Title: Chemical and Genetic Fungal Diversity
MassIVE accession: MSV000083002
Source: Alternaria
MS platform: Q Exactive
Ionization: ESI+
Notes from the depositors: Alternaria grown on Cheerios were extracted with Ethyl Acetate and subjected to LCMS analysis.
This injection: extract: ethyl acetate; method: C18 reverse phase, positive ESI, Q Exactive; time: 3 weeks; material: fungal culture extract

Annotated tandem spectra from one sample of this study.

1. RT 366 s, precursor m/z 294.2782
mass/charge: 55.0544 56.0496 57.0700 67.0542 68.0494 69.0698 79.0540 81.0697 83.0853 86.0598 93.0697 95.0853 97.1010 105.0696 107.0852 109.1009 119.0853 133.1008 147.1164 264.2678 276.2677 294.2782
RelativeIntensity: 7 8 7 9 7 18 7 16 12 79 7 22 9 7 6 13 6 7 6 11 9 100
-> Ion formula C19H36NO+; adduct and structure open.
Fragment ions: 55.0544 C4H7+; 56.0496 C3H6N+; 57.0700 C4H9+; 67.0542 C5H7+; 68.0494 C4H6N+; 69.0698 C5H9+; 79.0540 C6H7+; 81.0697 C6H9+; 83.0853 C6H11+; 86.0598 C4H8NO+; 93.0697 C7H9+; 95.0853 C7H11+; 97.1010 C7H13+; 105.0696 C8H9+; 107.0852 C8H11+; 109.1009 C8H13+; 119.0853 C9H11+; 133.1008 C10H13+; 147.1164 C11H15+; 264.2678 C18H34N+; 276.2677 C19H34N+; 294.2782 C19H36NO+ (precursor)

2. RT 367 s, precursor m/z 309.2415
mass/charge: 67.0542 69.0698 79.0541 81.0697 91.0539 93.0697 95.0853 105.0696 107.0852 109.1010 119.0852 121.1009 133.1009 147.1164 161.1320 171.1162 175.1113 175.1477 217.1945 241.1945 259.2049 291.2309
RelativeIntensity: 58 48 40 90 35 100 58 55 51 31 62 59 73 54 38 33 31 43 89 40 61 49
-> Ion formula C19H33O3+; adduct and structure open.
Fragment ions: 67.0542 C5H7+; 69.0698 C5H9+; 79.0541 C6H7+; 81.0697 C6H9+; 91.0539 C7H7+; 93.0697 C7H9+; 95.0853 C7H11+; 105.0696 C8H9+; 107.0852 C8H11+; 109.1010 C8H13+; 119.0852 C9H11+; 121.1009 C9H13+; 133.1009 C10H13+; 147.1164 C11H15+; 161.1320 C12H17+; 175.1477 C13H19+; 217.1945 C16H25+; 241.1945 C18H25+; 259.2049 C18H27O+; 291.2309 C19H31O2+

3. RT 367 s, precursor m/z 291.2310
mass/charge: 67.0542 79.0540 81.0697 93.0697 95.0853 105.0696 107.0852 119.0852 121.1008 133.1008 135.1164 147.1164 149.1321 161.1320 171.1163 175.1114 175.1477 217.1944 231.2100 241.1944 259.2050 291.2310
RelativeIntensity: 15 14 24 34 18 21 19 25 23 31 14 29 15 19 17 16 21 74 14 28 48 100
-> Ion formula C19H31O2+; adduct and structure open.
Fragment ions: 67.0542 C5H7+; 79.0540 C6H7+; 81.0697 C6H9+; 93.0697 C7H9+; 95.0853 C7H11+; 105.0696 C8H9+; 107.0852 C8H11+; 119.0852 C9H11+; 121.1008 C9H13+; 133.1008 C10H13+; 135.1164 C10H15+; 147.1164 C11H15+; 149.1321 C11H17+; 161.1320 C12H17+; 175.1114 C12H15O+; 175.1477 C13H19+; 217.1944 C16H25+; 231.2100 C17H27+; 241.1944 C18H25+; 259.2050 C18H27O+; 291.2310 C19H31O2+ (precursor)

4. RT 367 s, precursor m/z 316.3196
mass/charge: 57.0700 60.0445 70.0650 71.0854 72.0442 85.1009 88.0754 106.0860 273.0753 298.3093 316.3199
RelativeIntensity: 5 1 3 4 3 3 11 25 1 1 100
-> Ion formula C19H42NO2+; adduct and structure open.
Fragment ions: 57.0700 C4H9+; 71.0854 C5H11+; 85.1009 C6H13+; 316.3199 C19H42NO2+ (precursor)

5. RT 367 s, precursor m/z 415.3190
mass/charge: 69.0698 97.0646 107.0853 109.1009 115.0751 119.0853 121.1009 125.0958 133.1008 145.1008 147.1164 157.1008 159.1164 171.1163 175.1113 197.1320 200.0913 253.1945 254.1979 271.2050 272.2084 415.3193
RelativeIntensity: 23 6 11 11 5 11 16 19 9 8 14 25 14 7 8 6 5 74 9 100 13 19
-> diosgenin, C27H42O3, [M+H]+, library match (level 2). SMILES CC1CCC2(OC1)OC1CC3C4CC=C5CC(O)CCC5(C)C4CCC3(C)C1C2C.
Fragment ions: 107.0853 C8H11+; 109.1009 C8H13+; 119.0853 C9H11+; 121.1009 C9H13+; 133.1008 C10H13+; 145.1008 C11H13+; 147.1164 C11H15+; 157.1008 C12H13+; 159.1164 C12H15+; 171.1163 C13H15+; 175.1113 C12H15O+; 197.1320 C15H17+; 253.1945 C19H25+; 271.2050 C19H27O+; 415.3193 C27H43O3+ (precursor)

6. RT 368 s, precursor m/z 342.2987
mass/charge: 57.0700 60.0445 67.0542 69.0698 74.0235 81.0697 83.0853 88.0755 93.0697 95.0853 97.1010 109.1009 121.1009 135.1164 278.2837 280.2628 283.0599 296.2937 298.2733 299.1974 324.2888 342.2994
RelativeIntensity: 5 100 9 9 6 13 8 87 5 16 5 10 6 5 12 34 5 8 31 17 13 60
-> Ion formula probably C20H40NO3+.
Fragment ions: 57.0700 C4H9+; 60.0445 C2H6NO+; 67.0542 C5H7+; 69.0698 C5H9+; 74.0235 C2H4NO2+; 81.0697 C6H9+; 83.0853 C6H11+; 88.0755 C4H10NO+; 93.0697 C7H9+; 95.0853 C7H11+; 97.1010 C7H13+; 109.1009 C8H13+; 121.1009 C9H13+; 135.1164 C10H15+; 278.2837 C19H36N+; 280.2628 C18H34NO+; 296.2937 C19H38NO+; 298.2733 C18H36NO2+; 324.2888 C20H38NO2+; 342.2994 C20H40NO3+ (precursor)

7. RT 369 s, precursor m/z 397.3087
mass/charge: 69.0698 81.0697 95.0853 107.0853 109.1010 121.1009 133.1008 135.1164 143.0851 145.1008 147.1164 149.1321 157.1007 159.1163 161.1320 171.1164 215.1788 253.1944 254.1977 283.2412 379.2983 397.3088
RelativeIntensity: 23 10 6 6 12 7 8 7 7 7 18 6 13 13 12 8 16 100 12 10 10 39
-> Ion formula C27H41O2+; adduct and structure open.
Fragment ions: 69.0698 C5H9+; 81.0697 C6H9+; 95.0853 C7H11+; 107.0853 C8H11+; 109.1010 C8H13+; 121.1009 C9H13+; 133.1008 C10H13+; 135.1164 C10H15+; 143.0851 C11H11+; 145.1008 C11H13+; 147.1164 C11H15+; 149.1321 C11H17+; 157.1007 C12H13+; 159.1163 C12H15+; 161.1320 C12H17+; 171.1164 C13H15+; 215.1788 C16H23+; 253.1944 C19H25+; 283.2412 C21H31+; 379.2983 C27H39O+; 397.3088 C27H41O2+ (precursor)

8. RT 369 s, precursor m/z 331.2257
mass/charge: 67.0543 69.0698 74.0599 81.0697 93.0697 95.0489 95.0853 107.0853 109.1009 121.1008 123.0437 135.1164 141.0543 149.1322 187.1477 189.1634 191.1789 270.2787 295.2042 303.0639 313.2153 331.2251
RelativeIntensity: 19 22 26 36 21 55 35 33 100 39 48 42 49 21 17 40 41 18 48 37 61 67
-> Ion formula C21H31O3+; adduct and structure open. Class: Prenol lipids.
Fragment ions: 67.0543 C5H7+; 69.0698 C5H9+; 81.0697 C6H9+; 93.0697 C7H9+; 95.0489 C6H7O+; 95.0853 C7H11+; 107.0853 C8H11+; 109.1009 C8H13+; 121.1008 C9H13+; 123.0437 C7H7O2+; 135.1164 C10H15+; 141.0543 C7H9O3+; 149.1322 C11H17+; 187.1477 C14H19+; 189.1634 C14H21+; 191.1789 C14H23+; 295.2042 C21H27O+; 313.2153 C21H29O2+; 331.2251 C21H31O3+ (precursor)

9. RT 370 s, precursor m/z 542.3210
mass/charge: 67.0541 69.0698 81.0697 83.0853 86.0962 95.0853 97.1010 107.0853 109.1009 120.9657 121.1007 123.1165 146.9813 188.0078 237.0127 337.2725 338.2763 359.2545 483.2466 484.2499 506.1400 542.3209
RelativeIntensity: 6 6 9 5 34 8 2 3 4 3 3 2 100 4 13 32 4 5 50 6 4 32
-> Likely formula C26H50NO7P ([M+Na]+, ion C26H50NNaO7P+).
Fragment ions: 67.0541 C5H7+; 69.0698 C5H9+; 81.0697 C6H9+; 83.0853 C6H11+; 86.0962 C5H12N+; 95.0853 C7H11+; 109.1009 C8H13+; 146.9813 C2H5NaO4P+; 237.0127 C5H11NaO7P+; 337.2725 C21H37O3+; 359.2545 C21H36NaO3+; 483.2466 C23H41NaO7P+; 542.3209 C26H50NNaO7P+ (precursor)

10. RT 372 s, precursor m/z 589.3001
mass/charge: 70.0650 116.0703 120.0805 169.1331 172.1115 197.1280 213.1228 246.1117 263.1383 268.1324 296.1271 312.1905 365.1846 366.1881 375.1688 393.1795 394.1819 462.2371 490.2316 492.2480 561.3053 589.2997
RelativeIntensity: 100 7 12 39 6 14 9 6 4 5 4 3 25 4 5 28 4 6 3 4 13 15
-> Likely formula C33H40N4O6 ([M+H]+, ion C33H41N4O6+). Class: Peptidomimetics.
Ranked candidates for C33H40N4O6 [M+H]+: 0.21 CC(C)C1NC(=O)C2CCCN2C(=O)C(Cc2ccccc2)NC(=O)C(Cc2ccccc2)OC(=O)C2CCCN2C1=O (in silico); 0.79 not listed
Fragment ions: 70.0650 C4H8N+; 116.0703 C5H10NO2+; 120.0805 C8H10N+; 169.1331 C9H17N2O+; 172.1115 C12H14N+; 197.1280 C10H17N2O2+; 213.1228 C10H17N2O3+; 246.1117 C14H16NO3+; 263.1383 C14H19N2O3+; 268.1324 C17H18NO2+; 365.1846 C22H25N2O3+; 375.1688 C23H23N2O3+; 393.1795 C23H25N2O4+; 462.2371 C27H32N3O4+; 561.3053 C32H41N4O5+; 589.2997 C33H41N4O6+ (precursor)

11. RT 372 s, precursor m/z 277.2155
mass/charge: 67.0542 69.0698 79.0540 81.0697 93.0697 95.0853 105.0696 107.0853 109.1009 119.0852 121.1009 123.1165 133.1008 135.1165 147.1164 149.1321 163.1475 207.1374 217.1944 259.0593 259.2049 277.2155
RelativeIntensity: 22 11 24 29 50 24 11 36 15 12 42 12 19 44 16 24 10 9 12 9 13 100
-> Ion formula C18H29O2+; adduct and structure open.
Fragment ions: 67.0542 C5H7+; 69.0698 C5H9+; 79.0540 C6H7+; 81.0697 C6H9+; 93.0697 C7H9+; 95.0853 C7H11+; 105.0696 C8H9+; 107.0853 C8H11+; 109.1009 C8H13+; 119.0852 C9H11+; 121.1009 C9H13+; 123.1165 C9H15+; 133.1008 C10H13+; 135.1165 C10H15+; 147.1164 C11H15+; 149.1321 C11H17+; 163.1475 C12H19+; 207.1374 C13H19O2+; 217.1944 C16H25+; 259.2049 C18H27O+; 277.2155 C18H29O2+ (precursor)

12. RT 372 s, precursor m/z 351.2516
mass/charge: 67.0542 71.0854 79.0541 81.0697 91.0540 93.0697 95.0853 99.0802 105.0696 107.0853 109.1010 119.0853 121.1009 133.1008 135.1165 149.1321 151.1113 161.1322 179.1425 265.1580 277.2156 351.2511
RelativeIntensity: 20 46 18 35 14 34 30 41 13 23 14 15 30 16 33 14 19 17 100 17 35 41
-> Ion formula C21H35O4+; adduct and structure open.
Fragment ions: 67.0542 C5H7+; 71.0854 C5H11+; 79.0541 C6H7+; 81.0697 C6H9+; 91.0540 C7H7+; 93.0697 C7H9+; 95.0853 C7H11+; 99.0802 C6H11O+; 105.0696 C8H9+; 107.0853 C8H11+; 109.1010 C8H13+; 119.0853 C9H11+; 121.1009 C9H13+; 133.1008 C10H13+; 135.1165 C10H15+; 149.1321 C11H17+; 151.1113 C10H15O+; 161.1322 C12H17+; 179.1425 C12H19O+; 277.2156 C18H29O2+; 351.2511 C21H35O4+ (precursor)

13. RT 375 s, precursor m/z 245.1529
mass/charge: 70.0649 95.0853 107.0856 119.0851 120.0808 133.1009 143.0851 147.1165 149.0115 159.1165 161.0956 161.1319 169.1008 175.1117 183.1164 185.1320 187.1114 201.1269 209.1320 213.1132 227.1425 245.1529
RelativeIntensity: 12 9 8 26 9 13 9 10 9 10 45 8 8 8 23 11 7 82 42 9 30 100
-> The ion is best explained as C16H21O2+.
Fragment ions: 95.0853 C7H11+; 107.0856 C8H11+; 119.0851 C9H11+; 133.1009 C10H13+; 143.0851 C11H11+; 147.1165 C11H15+; 159.1165 C12H15+; 161.0956 C11H13O+; 161.1319 C12H17+; 169.1008 C13H13+; 175.1117 C12H15O+; 183.1164 C14H15+; 185.1320 C14H17+; 187.1114 C13H15O+; 201.1269 C14H17O+; 209.1320 C16H17+; 227.1425 C16H19O+; 245.1529 C16H21O2+ (precursor)

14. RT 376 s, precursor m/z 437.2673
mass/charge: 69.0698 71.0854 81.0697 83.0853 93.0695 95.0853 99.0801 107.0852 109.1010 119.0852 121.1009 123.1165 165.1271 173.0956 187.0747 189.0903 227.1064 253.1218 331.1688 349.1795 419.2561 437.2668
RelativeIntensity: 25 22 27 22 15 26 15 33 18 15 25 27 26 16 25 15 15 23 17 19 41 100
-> Ion formula C28H37O4+; adduct and structure open.
Fragment ions: 69.0698 C5H9+; 71.0854 C5H11+; 81.0697 C6H9+; 83.0853 C6H11+; 93.0695 C7H9+; 95.0853 C7H11+; 99.0801 C6H11O+; 107.0852 C8H11+; 109.1010 C8H13+; 119.0852 C9H11+; 121.1009 C9H13+; 123.1165 C9H15+; 165.1271 C11H17O+; 173.0956 C12H13O+; 187.0747 C12H11O2+; 189.0903 C12H13O2+; 227.1064 C15H15O2+; 253.1218 C17H17O2+; 349.1795 C23H25O3+; 419.2561 C28H35O3+; 437.2668 C28H37O4+ (precursor)

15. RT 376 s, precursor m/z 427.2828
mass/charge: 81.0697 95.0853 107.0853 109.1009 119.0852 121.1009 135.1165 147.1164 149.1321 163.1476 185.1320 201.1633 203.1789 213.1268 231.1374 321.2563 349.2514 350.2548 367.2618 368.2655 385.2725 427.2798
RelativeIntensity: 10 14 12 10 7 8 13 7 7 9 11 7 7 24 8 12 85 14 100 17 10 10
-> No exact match. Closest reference: 1-Naphthalenepentanoic acid, decahydro-5-(methoxycarbonyl)-beta,5,8a-trimethyl-2-methylene-, C=C1CCC2C(C)(C(=O)OC)CCCC2(C)C1CCC(C)CC(=O)O ([M+H]+ 351.2530), shifted by +76.0313 (+C6H4). So [M+H]+ of C27H38O4. The link is tentative.
Fragment ions: 81.0697 C6H9+; 95.0853 C7H11+; 107.0853 C8H11+; 109.1009 C8H13+; 119.0852 C9H11+; 121.1009 C9H13+; 135.1165 C10H15+; 147.1164 C11H15+; 149.1321 C11H17+; 163.1476 C12H19+; 185.1320 C14H17+; 321.2563 C24H33+; 349.2514 C25H33O+; 367.2618 C25H35O2+; 427.2798 C27H39O4+ (precursor)

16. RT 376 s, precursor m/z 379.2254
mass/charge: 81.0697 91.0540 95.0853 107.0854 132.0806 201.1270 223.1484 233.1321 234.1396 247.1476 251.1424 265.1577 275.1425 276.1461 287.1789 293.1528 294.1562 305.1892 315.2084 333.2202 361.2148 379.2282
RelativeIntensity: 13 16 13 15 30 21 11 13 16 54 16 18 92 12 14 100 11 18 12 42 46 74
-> No confident match or formula.

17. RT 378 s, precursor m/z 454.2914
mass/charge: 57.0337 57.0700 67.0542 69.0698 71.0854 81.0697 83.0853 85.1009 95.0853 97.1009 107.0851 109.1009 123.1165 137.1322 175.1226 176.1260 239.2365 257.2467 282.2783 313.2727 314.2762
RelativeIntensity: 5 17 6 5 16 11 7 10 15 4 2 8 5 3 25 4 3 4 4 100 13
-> Fragments are those of a lysophosphatidylethanolamine. Mass fits LPE 16:0, C21H44NO7P, as [M+H]+. The spectrum gives chain length, not branching or attachment site.
Fragment ions: 57.0337 C3H5O+; 57.0700 C4H9+; 67.0542 C5H7+; 69.0698 C5H9+; 71.0854 C5H11+; 81.0697 C6H9+; 83.0853 C6H11+; 85.1009 C6H13+; 95.0853 C7H11+; 97.1009 C7H13+; 109.1009 C8H13+; 123.1165 C9H15+; 313.2727 C19H37O3+

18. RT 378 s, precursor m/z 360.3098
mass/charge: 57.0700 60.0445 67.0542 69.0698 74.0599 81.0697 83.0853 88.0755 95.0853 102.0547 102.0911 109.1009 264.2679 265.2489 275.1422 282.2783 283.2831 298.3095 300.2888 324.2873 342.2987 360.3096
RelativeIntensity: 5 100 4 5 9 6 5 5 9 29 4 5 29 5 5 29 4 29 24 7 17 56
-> Tentative: Cer 20:0;O3 (C20H41NO4, [M+H]+). (ceramide).
Fragment ions: 57.0700 C4H9+; 60.0445 C2H6NO+; 67.0542 C5H7+; 69.0698 C5H9+; 74.0599 C3H8NO+; 81.0697 C6H9+; 83.0853 C6H11+; 95.0853 C7H11+; 102.0547 C4H8NO2+; 109.1009 C8H13+; 264.2679 C18H34N+; 282.2783 C18H36NO+; 300.2888 C18H38NO2+; 342.2987 C20H40NO3+; 360.3096 C20H42NO4+ (precursor)

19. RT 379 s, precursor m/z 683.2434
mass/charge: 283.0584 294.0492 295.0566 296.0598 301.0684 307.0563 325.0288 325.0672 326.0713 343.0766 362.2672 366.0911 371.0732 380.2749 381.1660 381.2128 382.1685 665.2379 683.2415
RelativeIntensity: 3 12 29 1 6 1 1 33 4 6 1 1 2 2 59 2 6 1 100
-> No annotation.

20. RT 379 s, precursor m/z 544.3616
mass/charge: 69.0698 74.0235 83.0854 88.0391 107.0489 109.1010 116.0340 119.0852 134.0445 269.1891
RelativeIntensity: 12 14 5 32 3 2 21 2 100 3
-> Ion formula probably C32H50NO6+. This ion alone may not settle the call.
Fragment ions: 69.0698 C5H9+; 74.0235 C2H4NO2+; 83.0854 C6H11+; 88.0391 C3H6NO2+; 116.0340 C4H6NO3+; 134.0445 C4H8NO4+
